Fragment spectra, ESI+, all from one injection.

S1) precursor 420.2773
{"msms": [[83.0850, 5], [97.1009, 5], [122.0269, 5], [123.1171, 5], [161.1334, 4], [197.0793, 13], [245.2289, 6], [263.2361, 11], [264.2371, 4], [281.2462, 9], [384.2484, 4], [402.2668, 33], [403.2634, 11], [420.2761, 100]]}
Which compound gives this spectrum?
Likely formula C21H41NO5S ([M+H]+, ion C21H42NO5S+). tR 5.7 min.
Assigned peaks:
m/z 420.2761 C21H42NO5S+ (precursor)
m/z 402.2668 C21H40NO4S+ (loss of H2O)
m/z 281.2462 C18H33O2+
m/z 263.2361 C18H31O+
m/z 245.2289 C15H33S+
m/z 161.1334 C12H17+
m/z 123.1171 C9H15+
m/z 122.0269 C3H8NO2S+
m/z 97.1009 C7H13+
m/z 83.0850 C6H11+

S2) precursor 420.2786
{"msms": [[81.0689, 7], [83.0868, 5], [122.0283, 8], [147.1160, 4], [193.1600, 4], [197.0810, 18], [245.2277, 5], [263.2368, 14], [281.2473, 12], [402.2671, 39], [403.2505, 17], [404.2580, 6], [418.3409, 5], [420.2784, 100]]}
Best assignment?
Likely formula C21H41NO5S ([M+H]+, ion C21H42NO5S+). tR 5.8 min.
Assigned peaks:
m/z 420.2784 C21H42NO5S+ (precursor)
m/z 403.2505 C21H39O5S+ (loss of NH3)
m/z 402.2671 C21H40NO4S+ (loss of H2O)
m/z 281.2473 C18H33O2+
m/z 263.2368 C18H31O+
m/z 245.2277 C18H29+
m/z 197.0810 C10H13O4+
m/z 193.1600 C13H21O+
m/z 147.1160 C11H15+
m/z 81.0689 C6H9+

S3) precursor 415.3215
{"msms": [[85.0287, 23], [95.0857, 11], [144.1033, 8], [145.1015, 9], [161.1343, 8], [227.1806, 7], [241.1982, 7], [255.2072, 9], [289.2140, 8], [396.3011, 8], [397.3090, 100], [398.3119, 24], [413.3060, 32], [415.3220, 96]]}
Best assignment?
Ion formula C27H43O3+; adduct and structure open. tR 5.8 min.
Assigned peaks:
m/z 415.3220 C27H43O3+ (precursor)
m/z 397.3090 C27H41O2+ (loss of H2O)
m/z 227.1806 C17H23+
m/z 145.1015 C11H13+
m/z 95.0857 C7H11+
m/z 85.0287 C4H5O2+

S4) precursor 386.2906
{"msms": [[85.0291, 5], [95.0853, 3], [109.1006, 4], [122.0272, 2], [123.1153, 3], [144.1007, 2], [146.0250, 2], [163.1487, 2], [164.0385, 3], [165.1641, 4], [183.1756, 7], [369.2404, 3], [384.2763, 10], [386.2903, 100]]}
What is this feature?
Lipid: CAR 14:1;O (C21H39NO5, [M+H]+). tR 5.8 min.
Assigned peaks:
m/z 386.2903 C21H40NO5+ (precursor)
m/z 183.1756 C12H23O+
m/z 165.1641 C12H21+
m/z 163.1487 C12H19+
m/z 109.1006 C8H13+
m/z 95.0853 C7H11+
m/z 85.0291 C4H5O2+

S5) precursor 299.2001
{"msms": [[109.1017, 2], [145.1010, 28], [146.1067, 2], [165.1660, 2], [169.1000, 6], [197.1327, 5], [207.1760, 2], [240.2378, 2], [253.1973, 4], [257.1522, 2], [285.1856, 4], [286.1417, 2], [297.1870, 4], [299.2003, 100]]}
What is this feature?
Ion formula C20H27O2+; adduct and structure open. tR 5.9 min.
Assigned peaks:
m/z 299.2003 C20H27O2+ (precursor)
m/z 285.1856 C19H25O2+ (loss of CH2)
m/z 257.1522 C17H21O2+ (loss of C3H6)
m/z 197.1327 C15H17+
m/z 169.1000 C13H13+
m/z 145.1010 C11H13+
m/z 109.1017 C8H13+

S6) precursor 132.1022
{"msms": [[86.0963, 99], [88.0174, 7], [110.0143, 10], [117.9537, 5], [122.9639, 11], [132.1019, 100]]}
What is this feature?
Likely formula C6H13NO2 ([M+H]+, ion C6H14NO2+). tR 5.9 min.
Possible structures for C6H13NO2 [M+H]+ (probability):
Isoleucine, CCC(C)C(N)C(=O)O, p=0.30
Leucine, CC(C)CC(N)C(=O)O, p=0.04
other, p=0.66
Assigned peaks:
m/z 132.1019 C6H14NO2+ (precursor)
m/z 86.0963 C5H12N+ (loss of CH2O2)

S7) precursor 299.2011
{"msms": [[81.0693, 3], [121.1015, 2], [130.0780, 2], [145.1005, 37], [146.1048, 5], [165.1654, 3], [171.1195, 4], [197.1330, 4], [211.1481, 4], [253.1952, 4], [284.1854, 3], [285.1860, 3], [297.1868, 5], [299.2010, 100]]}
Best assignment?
Ion formula C20H27O2+; adduct and structure open. tR 5.9 min.
Assigned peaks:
m/z 299.2010 C20H27O2+ (precursor)
m/z 285.1860 C19H25O2+ (loss of CH2)
m/z 253.1952 C19H25+ (loss of CH2O2)
m/z 211.1481 C16H19+ (loss of C4H8O2)
m/z 197.1330 C15H17+
m/z 145.1005 C11H13+
m/z 121.1015 C9H13+
m/z 81.0693 C6H9+

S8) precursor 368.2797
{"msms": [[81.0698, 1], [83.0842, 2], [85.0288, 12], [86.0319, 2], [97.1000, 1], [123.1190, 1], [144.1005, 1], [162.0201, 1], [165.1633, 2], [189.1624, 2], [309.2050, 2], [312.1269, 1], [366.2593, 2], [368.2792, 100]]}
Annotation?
Lipid: CAR 14:2 (C21H37NO4, [M+H]+). tR 6.1 min.
Assigned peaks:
m/z 368.2792 C21H38NO4+ (precursor)
m/z 309.2050 C18H29O4+ (loss of C3H9N)
m/z 165.1633 C12H21+
m/z 85.0288 C4H5O2+
m/z 81.0698 C6H9+

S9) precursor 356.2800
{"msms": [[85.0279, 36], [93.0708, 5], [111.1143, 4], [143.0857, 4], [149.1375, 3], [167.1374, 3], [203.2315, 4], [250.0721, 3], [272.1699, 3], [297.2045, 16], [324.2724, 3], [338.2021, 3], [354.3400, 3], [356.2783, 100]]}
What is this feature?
Ion formula C20H38NO4+; adduct and structure open. tR 6.1 min.
Assigned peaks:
m/z 356.2783 C20H38NO4+ (precursor)
m/z 297.2045 C17H29O4+ (loss of C3H9N)
m/z 143.0857 C11H11+
m/z 93.0708 C7H9+
m/z 85.0279 C4H5O2+

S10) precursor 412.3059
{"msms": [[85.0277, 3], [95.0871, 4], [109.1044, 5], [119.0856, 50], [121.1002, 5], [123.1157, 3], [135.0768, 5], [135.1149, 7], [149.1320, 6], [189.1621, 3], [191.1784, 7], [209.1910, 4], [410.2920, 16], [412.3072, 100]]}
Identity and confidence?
Ion formula C23H42NO5+; adduct and structure open. tR 6.4 min.
Assigned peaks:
m/z 412.3072 C23H42NO5+ (precursor)
m/z 209.1910 C14H25O+
m/z 191.1784 C14H23+
m/z 149.1320 C11H17+
m/z 123.1157 C9H15+
m/z 121.1002 C9H13+
m/z 119.0856 C9H11+
m/z 85.0277 C4H5O2+

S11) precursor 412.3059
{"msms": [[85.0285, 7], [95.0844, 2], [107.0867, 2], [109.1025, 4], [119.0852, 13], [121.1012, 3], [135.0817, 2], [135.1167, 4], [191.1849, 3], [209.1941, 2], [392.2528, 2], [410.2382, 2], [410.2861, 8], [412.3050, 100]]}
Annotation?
Ion formula C23H42NO5+; adduct and structure open. tR 6.5 min.
Assigned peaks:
m/z 412.3050 C23H42NO5+ (precursor)
m/z 135.1167 C10H15+
m/z 121.1012 C9H13+
m/z 119.0852 C9H11+
m/z 95.0844 C7H11+
m/z 85.0285 C4H5O2+

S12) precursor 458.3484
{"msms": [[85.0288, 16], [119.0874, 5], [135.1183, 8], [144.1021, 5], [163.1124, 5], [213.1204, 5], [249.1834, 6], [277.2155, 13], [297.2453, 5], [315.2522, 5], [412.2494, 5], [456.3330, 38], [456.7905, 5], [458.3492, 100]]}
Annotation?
[M+H]+ of CAR 18:1;O2, C25H47NO6 (rule-based lipid annotation). Only the carbons, unsaturation and extra oxygens of the chain are known. tR 6.5 min.
Assigned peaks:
m/z 458.3492 C25H48NO6+ (precursor)
m/z 315.2522 C18H35O4+
m/z 249.1834 C16H25O2+
m/z 163.1124 C11H15O+
m/z 144.1021 C7H14NO2+
m/z 85.0288 C4H5O2+

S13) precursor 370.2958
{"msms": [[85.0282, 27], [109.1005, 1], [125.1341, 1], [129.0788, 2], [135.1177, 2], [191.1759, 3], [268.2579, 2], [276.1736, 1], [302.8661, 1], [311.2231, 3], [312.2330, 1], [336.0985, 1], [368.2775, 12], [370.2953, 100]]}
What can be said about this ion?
acylcarnitine; CAR 14:1; C21H39NO4; [M+H]+. tR 6.5 min.
Assigned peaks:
m/z 370.2953 C21H40NO4+ (precursor)
m/z 311.2231 C18H31O4+ (loss of C3H9N)
m/z 135.1177 C10H15+
m/z 109.1005 C8H13+
m/z 85.0282 C4H5O2+

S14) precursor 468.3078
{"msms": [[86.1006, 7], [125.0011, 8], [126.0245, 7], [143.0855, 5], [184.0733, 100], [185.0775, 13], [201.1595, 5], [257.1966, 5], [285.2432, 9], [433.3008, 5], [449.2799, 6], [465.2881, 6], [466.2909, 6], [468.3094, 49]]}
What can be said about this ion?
Ion formula C22H47NO7P+; adduct and structure open. Likely class: Glycerophospholipids. tR 6.5 min.
Assigned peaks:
m/z 468.3094 C22H47NO7P+ (precursor)
m/z 285.2432 C17H33O3+
m/z 184.0733 C5H15NO4P+
m/z 143.0855 C11H11+

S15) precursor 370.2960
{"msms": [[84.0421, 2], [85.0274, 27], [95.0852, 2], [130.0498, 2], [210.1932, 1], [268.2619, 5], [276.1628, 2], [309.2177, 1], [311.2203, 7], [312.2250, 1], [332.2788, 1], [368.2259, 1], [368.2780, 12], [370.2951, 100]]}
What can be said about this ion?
[M+H]+ of CAR 14:1, C21H39NO4 (rule-based lipid annotation). The chain is known only by its carbons and double bonds. tR 6.5 min.
Assigned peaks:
m/z 370.2951 C21H40NO4+ (precursor)
m/z 332.2788 C18H38NO4+ (loss of C3H2)
m/z 311.2203 C18H31O4+ (loss of C3H9N)
m/z 268.2619 C17H34NO+
m/z 130.0498 C5H8NO3+
m/z 95.0852 C7H11+
m/z 85.0274 C4H5O2+

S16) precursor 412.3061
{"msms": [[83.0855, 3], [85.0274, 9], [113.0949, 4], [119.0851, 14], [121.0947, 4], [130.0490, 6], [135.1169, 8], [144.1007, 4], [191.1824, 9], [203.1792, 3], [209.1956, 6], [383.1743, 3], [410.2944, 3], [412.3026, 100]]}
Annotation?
acylcarnitine; CAR 16:2;O; C23H41NO5; [M+H]+. tR 6.5 min.
Assigned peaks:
m/z 412.3026 C23H42NO5+ (precursor)
m/z 203.1792 C15H23+
m/z 135.1169 C10H15+
m/z 130.0490 C5H8NO3+
m/z 119.0851 C9H11+
m/z 85.0274 C4H5O2+
m/z 83.0855 C6H11+

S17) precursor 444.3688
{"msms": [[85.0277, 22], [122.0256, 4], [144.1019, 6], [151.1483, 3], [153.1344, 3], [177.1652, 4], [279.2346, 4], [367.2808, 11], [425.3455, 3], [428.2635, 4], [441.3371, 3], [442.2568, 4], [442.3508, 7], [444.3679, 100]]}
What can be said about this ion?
Level 3: CAR 18:0;O | C25H49NO5 | [M+H]+. tR 6.5 min.
Assigned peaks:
m/z 444.3679 C25H50NO5+ (precursor)
m/z 151.1483 C11H19+
m/z 144.1019 C7H14NO2+
m/z 85.0277 C4H5O2+

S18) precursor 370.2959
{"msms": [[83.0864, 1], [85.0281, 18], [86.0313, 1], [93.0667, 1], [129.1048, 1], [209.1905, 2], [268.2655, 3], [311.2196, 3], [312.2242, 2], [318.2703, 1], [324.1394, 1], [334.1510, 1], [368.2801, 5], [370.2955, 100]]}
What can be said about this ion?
Ion formula C21H40NO4+; adduct and structure open. tR 6.5 min.
Assigned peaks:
m/z 370.2955 C21H40NO4+ (precursor)
m/z 311.2196 C18H31O4+ (loss of C3H9N)
m/z 209.1905 C14H25O+
m/z 85.0281 C4H5O2+
m/z 83.0864 C6H11+

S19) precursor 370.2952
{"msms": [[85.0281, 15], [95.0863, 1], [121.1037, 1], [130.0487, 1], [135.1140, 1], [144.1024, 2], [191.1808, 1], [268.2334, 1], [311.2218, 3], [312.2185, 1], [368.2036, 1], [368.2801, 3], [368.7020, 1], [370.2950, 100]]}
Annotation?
acylcarnitine; CAR 14:1; C21H39NO4; [M+H]+. tR 6.5 min.
Assigned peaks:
m/z 370.2950 C21H40NO4+ (precursor)
m/z 312.2185 C17H30NO4+ (loss of C4H10)
m/z 311.2218 C18H31O4+ (loss of C3H9N)
m/z 144.1024 C7H14NO2+
m/z 95.0863 C7H11+
m/z 85.0281 C4H5O2+

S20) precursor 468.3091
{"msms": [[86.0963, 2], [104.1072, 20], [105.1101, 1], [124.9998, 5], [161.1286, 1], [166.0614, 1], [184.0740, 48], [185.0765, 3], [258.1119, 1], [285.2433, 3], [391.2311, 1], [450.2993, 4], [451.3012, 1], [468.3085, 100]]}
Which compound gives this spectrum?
Fragments are those of a lysophosphatidylcholine. Mass fits LPC 14:0, C22H46NO7P, as [M+H]+. tR 6.6 min.
Assigned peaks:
m/z 468.3085 C22H47NO7P+ (precursor)
m/z 450.2993 C22H45NO6P+ (loss of H2O)
m/z 285.2433 C17H33O3+
m/z 184.0740 C5H15NO4P+
m/z 124.9998 C2H6O4P+
m/z 104.1072 C5H14NO+

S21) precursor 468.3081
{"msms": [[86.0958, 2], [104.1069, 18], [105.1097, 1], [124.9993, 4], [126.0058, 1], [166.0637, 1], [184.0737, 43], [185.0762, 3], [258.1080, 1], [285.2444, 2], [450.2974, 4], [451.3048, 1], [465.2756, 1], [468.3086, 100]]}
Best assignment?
Level 3: LPC 14:0 | C22H46NO7P | [M+H]+. tR 6.6 min.
Assigned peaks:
m/z 468.3086 C22H47NO7P+ (precursor)
m/z 450.2974 C22H45NO6P+ (loss of H2O)
m/z 184.0737 C5H15NO4P+
m/z 124.9993 C2H6O4P+
m/z 104.1069 C5H14NO+
m/z 86.0958 C5H12N+

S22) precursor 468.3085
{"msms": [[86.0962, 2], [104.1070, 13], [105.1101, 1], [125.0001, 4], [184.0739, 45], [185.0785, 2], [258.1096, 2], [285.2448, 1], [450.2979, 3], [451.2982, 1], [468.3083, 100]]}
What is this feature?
Fragments are those of a lysophosphatidylcholine. Mass fits LPC 14:0, C22H46NO7P, as [M+H]+. tR 6.7 min.
Assigned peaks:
m/z 468.3083 C22H47NO7P+ (precursor)
m/z 450.2979 C22H45NO6P+ (loss of H2O)
m/z 184.0739 C5H15NO4P+
m/z 125.0001 C2H6O4P+
m/z 104.1070 C5H14NO+

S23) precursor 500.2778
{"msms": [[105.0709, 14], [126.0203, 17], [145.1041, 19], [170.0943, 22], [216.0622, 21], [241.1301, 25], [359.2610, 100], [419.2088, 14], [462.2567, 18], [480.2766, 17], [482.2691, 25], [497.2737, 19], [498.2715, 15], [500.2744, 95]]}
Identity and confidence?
Level 3: LPE 20:5 | C25H42NO7P | [M+H]+. The chain is known only by its carbons and double bonds. tR 6.7 min.
Assigned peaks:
m/z 500.2744 C25H43NO7P+ (precursor)
m/z 482.2691 C25H41NO6P+ (loss of H2O)
m/z 419.2088 C19H34NO7P+•
m/z 241.1301 C12H19NO4+•
m/z 216.0622 C5H15NO6P+
m/z 170.0943 C5H17NO3P+
m/z 105.0709 C8H9+

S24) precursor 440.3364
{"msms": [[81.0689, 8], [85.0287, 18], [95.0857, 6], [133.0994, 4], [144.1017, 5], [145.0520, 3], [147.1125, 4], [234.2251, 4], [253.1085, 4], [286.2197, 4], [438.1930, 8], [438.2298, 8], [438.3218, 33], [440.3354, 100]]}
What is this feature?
Fragments are those of a acylcarnitine. Mass fits CAR 18:2;O, C25H45NO5, as [M+H]+. tR 6.8 min.
Assigned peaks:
m/z 440.3354 C25H46NO5+ (precursor)
m/z 145.0520 C9H7NO+•
m/z 144.1017 C7H14NO2+
m/z 95.0857 C7H11+
m/z 85.0287 C4H5O2+
m/z 81.0689 C6H9+

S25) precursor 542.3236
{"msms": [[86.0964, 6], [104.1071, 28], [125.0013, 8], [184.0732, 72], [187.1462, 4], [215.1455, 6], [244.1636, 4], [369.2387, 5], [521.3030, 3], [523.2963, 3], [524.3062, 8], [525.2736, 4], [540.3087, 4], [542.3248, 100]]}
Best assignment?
Level 3: LPC 20:5 | C28H48NO7P | [M+H]+. Double-bond position and branching are not determined. tR 6.8 min.
Assigned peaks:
m/z 542.3248 C28H49NO7P+ (precursor)
m/z 369.2387 C17H38O6P+
m/z 184.0732 C5H15NO4P+
m/z 104.1071 C5H14NO+
m/z 86.0964 C5H12N+

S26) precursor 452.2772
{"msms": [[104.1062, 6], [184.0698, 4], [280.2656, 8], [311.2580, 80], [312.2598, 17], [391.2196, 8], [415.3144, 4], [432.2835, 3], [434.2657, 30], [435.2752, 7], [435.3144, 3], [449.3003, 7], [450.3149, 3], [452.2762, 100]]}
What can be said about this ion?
Ion formula C21H43NO7P+; adduct and structure open. tR 6.8 min.
Assigned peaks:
m/z 452.2762 C21H43NO7P+ (precursor)
m/z 434.2657 C21H41NO6P+ (loss of H2O)
m/z 311.2580 C19H35O3+
m/z 104.1062 C5H14NO+

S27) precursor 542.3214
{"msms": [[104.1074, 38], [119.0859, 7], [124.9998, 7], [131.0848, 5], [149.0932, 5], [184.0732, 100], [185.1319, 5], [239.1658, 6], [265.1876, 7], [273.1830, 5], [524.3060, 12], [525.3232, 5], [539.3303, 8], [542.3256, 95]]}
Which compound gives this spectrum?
Fragments are those of a lysophosphatidylcholine. Mass fits LPC 20:5, C28H48NO7P, as [M+H]+. tR 6.8 min.
Assigned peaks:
m/z 542.3256 C28H49NO7P+ (precursor)
m/z 239.1658 C14H23O3+
m/z 185.1319 C14H17+
m/z 184.0732 C5H15NO4P+
m/z 131.0848 C10H11+
m/z 124.9998 C2H6O4P+
m/z 119.0859 C9H11+
m/z 104.1074 C5H14NO+

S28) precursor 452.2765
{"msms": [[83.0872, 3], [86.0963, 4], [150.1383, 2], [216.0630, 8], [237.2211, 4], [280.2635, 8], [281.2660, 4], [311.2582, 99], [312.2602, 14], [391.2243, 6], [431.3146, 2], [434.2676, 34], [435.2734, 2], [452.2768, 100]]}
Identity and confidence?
Level 3: LPE 16:1 | C21H42NO7P | [M+H]+. tR 6.8 min.
Assigned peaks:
m/z 452.2768 C21H43NO7P+ (precursor)
m/z 434.2676 C21H41NO6P+ (loss of H2O)
m/z 391.2243 C19H36O6P+ (loss of C2H7NO)
m/z 311.2582 C19H35O3+
m/z 280.2635 C18H34NO+
m/z 237.2211 C16H29O+
m/z 216.0630 C5H15NO6P+

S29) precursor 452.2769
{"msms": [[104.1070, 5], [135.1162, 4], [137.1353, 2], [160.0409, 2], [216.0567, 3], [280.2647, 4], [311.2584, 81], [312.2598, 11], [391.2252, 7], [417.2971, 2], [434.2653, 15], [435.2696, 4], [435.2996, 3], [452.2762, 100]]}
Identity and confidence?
LPE 16:1, C21H42NO7P, [M+H]+; lysophosphatidylethanolamine by its class-specific fragments. tR 6.9 min.
Assigned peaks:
m/z 452.2762 C21H43NO7P+ (precursor)
m/z 434.2653 C21H41NO6P+ (loss of H2O)
m/z 391.2252 C19H36O6P+ (loss of C2H7NO)
m/z 311.2584 C19H35O3+
m/z 280.2647 C18H34NO+
m/z 135.1162 C10H15+

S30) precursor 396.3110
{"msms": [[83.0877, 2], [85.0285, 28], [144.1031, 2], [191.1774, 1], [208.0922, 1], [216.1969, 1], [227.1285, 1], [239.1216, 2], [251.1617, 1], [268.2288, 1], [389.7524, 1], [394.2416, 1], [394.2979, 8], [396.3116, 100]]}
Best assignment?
Ion formula C23H42NO4+; adduct and structure open. tR 6.9 min.
Assigned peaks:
m/z 396.3116 C23H42NO4+ (precursor)
m/z 268.2288 C16H30NO2+
m/z 216.1969 C12H26NO2+
m/z 85.0285 C4H5O2+

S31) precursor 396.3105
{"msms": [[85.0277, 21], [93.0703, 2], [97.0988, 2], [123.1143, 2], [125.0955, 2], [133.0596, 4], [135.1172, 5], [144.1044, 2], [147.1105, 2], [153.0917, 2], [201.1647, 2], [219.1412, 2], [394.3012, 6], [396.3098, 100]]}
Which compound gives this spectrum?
Ion formula C23H42NO4+; adduct and structure open. tR 6.9 min.
Assigned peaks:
m/z 396.3098 C23H42NO4+ (precursor)
m/z 201.1647 C15H21+
m/z 153.0917 C9H13O2+
m/z 135.1172 C10H15+
m/z 125.0955 C8H13O+
m/z 93.0703 C7H9+
m/z 85.0277 C4H5O2+

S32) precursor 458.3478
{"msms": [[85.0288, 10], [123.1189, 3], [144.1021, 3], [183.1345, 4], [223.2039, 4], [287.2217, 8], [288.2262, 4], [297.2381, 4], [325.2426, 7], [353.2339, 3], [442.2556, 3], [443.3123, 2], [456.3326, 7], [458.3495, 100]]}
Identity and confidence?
Level 3: CAR 18:1;O2 | C25H47NO6 | [M+H]+. tR 6.9 min.
Assigned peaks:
m/z 458.3495 C25H48NO6+ (precursor)
m/z 287.2217 C16H31O4+
m/z 144.1021 C7H14NO2+
m/z 85.0288 C4H5O2+

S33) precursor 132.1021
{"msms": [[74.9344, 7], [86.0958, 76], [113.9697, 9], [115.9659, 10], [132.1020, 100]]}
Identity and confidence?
Likely formula C6H13NO2 ([M+H]+, ion C6H14NO2+). Likely class: Carboxylic acids and derivatives. tR 7.0 min.
Possible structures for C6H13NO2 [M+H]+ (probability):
Isoleucine, CCC(C)C(N)C(=O)O, p=0.30
Leucine, CC(C)CC(N)C(=O)O, p=0.04
other, p=0.66
Assigned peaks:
m/z 132.1020 C6H14NO2+ (precursor)
m/z 86.0958 C5H12N+ (loss of CH2O2)

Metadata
Organism: Mus musculus
Instrument: maXis
Preparation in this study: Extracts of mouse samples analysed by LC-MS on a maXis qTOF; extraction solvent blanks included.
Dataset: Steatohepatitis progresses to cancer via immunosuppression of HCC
Keywords: HCC, NAFLD, NASH
Repository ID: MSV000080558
